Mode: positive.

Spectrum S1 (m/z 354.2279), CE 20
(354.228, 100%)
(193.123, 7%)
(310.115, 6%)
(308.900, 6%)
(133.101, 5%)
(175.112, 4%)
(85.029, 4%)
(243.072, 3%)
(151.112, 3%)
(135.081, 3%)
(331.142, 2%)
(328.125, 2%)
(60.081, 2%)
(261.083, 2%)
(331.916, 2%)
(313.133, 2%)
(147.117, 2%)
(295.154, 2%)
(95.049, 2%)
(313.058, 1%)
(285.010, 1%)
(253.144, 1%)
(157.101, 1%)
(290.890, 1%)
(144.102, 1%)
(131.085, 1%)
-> acylcarnitine; CAR 12:3;O; C19H31NO5; [M+H]+.
Peaks: 354.228: C19H32NO5+ precursor; 295.154: C16H23O5+ (C3H9N lost); 253.144: C14H21O4+; 193.123: C12H17O2+; 175.112: C12H15O+; 157.101: C12H13+; 151.112: C10H15O+; 147.117: C11H15+; 144.102: C7H14NO2+; 135.081: C9H11O+; 133.101: C10H13+; 131.085: C10H11+; 95.049: C6H7O+; 85.029: C4H5O2+; 60.081: C3H10N+

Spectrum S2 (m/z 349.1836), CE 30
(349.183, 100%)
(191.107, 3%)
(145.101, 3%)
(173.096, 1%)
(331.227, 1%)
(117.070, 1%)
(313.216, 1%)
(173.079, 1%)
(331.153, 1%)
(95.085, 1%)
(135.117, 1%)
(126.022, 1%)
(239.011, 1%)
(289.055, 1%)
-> [M+Na]+ of C14H30O8: heptaethylene glycol, OCCOCCOCCOCCOCCOCCOCCO. This ion alone may not settle the call.
Peaks: 349.183: C14H30NaO8+ precursor; 191.107: C12H15O2+; 173.096: C12H13O+; 173.079: C6H14NaO4+; 145.101: C11H13+; 135.117: C10H15+; 117.070: C9H9+; 95.085: C7H11+

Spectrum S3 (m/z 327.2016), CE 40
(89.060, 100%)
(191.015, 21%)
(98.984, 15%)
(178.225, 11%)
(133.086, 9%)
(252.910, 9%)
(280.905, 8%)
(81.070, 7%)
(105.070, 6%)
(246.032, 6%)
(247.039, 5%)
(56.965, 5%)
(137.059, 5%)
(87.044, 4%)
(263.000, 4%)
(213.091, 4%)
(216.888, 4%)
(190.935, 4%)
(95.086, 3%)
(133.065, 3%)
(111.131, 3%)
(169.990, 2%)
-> [M+H]+ of C14H30O8: heptaethylene glycol, OCCOCCOCCOCCOCCOCCOCCO. Class: Organooxygen compounds.
Chance of each structure for C14H30O8 [M+H]+: 0.93 heptaethylene glycol, OCCOCCOCCOCCOCCOCCOCCO; 0.07 something else
Peaks: 137.059: C8H9O2+; 133.086: C6H13O3+ (piece *CCOCCOCCO); 105.070: C8H9+; 89.060: C4H9O2+ (piece *CCOCCO); 87.044: C4H7O2+; 81.070: C6H9+

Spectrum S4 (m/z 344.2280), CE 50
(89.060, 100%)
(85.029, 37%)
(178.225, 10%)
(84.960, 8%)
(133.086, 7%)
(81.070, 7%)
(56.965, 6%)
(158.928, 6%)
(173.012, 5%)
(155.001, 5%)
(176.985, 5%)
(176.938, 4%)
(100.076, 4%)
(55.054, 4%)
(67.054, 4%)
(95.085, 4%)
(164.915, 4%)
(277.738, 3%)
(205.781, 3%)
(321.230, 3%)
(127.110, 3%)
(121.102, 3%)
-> [M+NH4]+ of C14H30O8: heptaethylene glycol, OCCOCCOCCOCCOCCOCCOCCO.
Chance of each structure for C14H30O8 [M+NH4]+: 0.91 heptaethylene glycol, OCCOCCOCCOCCOCCOCCOCCO; 0.09 something else
Peaks: 133.086: C6H13O3+ (piece *CCOCCOCCO); 89.060: C4H9O2+ (piece *CCOCCO); 85.029: C4H5O2+; 81.070: C6H9+

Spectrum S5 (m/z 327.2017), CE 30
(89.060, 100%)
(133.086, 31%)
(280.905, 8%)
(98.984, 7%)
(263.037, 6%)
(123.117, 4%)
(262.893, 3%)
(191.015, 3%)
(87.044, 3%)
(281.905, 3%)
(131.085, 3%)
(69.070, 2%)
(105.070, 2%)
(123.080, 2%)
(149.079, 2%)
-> [M+H]+ of C14H30O8: heptaethylene glycol, OCCOCCOCCOCCOCCOCCOCCO. Class: Organooxygen compounds.
Chance of each structure for C14H30O8 [M+H]+: 0.95 heptaethylene glycol, OCCOCCOCCOCCOCCOCCOCCO; 0.05 something else
Peaks: 133.086: C6H13O3+ (piece *CCOCCOCCO); 89.060: C4H9O2+ (piece *CCOCCO)

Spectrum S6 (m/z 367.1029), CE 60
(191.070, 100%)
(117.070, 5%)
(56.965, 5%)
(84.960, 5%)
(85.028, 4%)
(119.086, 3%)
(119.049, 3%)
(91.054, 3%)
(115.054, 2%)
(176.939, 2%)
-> Ion formula probably C17H19O9+.
Peaks: 191.070: C11H11O3+; 117.070: C9H9+

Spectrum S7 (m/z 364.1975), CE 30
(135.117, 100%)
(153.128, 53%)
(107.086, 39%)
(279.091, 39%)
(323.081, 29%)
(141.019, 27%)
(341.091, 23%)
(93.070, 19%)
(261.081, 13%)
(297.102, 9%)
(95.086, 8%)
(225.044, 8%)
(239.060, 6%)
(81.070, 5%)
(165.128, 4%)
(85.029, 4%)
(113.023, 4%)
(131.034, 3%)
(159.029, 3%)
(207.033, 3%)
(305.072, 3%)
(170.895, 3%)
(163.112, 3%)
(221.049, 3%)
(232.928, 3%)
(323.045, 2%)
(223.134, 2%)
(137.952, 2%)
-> C16H30NO8+; most likely C16H26O8 as [M+NH4]+. No structure assigned. Class: Organooxygen compounds.
Peaks: 153.128: C10H17O+; 141.019: C6H5O4+; 135.117: C10H15+; 107.086: C8H11+; 95.086: C7H11+; 93.070: C7H9+; 81.070: C6H9+

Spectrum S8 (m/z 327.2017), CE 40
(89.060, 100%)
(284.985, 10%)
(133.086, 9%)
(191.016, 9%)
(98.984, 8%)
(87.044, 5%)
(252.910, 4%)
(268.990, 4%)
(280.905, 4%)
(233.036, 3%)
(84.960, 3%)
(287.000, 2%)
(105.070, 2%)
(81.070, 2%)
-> [M+H]+ of C14H30O8: heptaethylene glycol, OCCOCCOCCOCCOCCOCCOCCO.
Chance of each structure for C14H30O8 [M+H]+: 0.97 heptaethylene glycol, OCCOCCOCCOCCOCCOCCOCCO; 0.03 something else
Peaks: 133.086: C6H13O3+ (piece *CCOCCOCCO); 89.060: C4H9O2+ (piece *CCOCCO); 87.044: C4H7O2+

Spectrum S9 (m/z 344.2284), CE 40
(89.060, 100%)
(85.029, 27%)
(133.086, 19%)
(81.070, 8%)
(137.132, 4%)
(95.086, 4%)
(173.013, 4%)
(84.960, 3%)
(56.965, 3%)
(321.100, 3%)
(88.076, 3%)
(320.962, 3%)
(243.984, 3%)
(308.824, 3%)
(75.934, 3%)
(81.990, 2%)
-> [M+NH4]+ of C14H30O8: heptaethylene glycol, OCCOCCOCCOCCOCCOCCOCCO. Class: Organooxygen compounds.
Chance of each structure for C14H30O8 [M+NH4]+: 0.94 heptaethylene glycol, OCCOCCOCCOCCOCCOCCOCCO; 0.06 something else
Peaks: 137.132: C10H17+; 133.086: C6H13O3+ (piece *CCOCCOCCO); 89.060: C4H9O2+ (piece *CCOCCO); 85.029: C4H5O2+; 81.070: C6H9+

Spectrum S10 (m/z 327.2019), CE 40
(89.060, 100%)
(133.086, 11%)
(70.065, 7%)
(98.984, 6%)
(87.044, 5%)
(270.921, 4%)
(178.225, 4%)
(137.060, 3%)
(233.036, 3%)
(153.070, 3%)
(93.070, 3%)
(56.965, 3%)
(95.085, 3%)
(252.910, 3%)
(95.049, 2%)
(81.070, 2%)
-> [M+H]+ of C14H30O8: heptaethylene glycol, OCCOCCOCCOCCOCCOCCOCCO.
Chance of each structure for C14H30O8 [M+H]+: 0.95 heptaethylene glycol, OCCOCCOCCOCCOCCOCCOCCO; 0.05 something else
Peaks: 133.086: C6H13O3+ (piece *CCOCCOCCO); 89.060: C4H9O2+ (piece *CCOCCO); 87.044: C4H7O2+

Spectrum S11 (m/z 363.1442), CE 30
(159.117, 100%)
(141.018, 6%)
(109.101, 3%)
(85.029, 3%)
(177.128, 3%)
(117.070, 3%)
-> Ion formula probably C19H23O7+.
Peaks: 159.117: C12H15+; 141.018: C6H5O4+

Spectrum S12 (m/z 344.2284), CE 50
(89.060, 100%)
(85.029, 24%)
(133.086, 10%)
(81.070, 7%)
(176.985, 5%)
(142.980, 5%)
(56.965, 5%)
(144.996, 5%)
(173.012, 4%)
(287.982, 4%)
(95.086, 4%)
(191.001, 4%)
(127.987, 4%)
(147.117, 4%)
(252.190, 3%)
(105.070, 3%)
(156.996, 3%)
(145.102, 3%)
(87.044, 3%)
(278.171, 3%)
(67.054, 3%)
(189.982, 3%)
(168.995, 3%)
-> [M+NH4]+ of C14H30O8: heptaethylene glycol, OCCOCCOCCOCCOCCOCCOCCO. Class: Organooxygen compounds.
Chance of each structure for C14H30O8 [M+NH4]+: 0.91 heptaethylene glycol, OCCOCCOCCOCCOCCOCCOCCO; 0.09 something else
Peaks: 133.086: C6H13O3+ (piece *CCOCCOCCO); 89.060: C4H9O2+ (piece *CCOCCO); 85.029: C4H5O2+; 81.070: C6H9+

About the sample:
Study organism: Homo sapiens
Title: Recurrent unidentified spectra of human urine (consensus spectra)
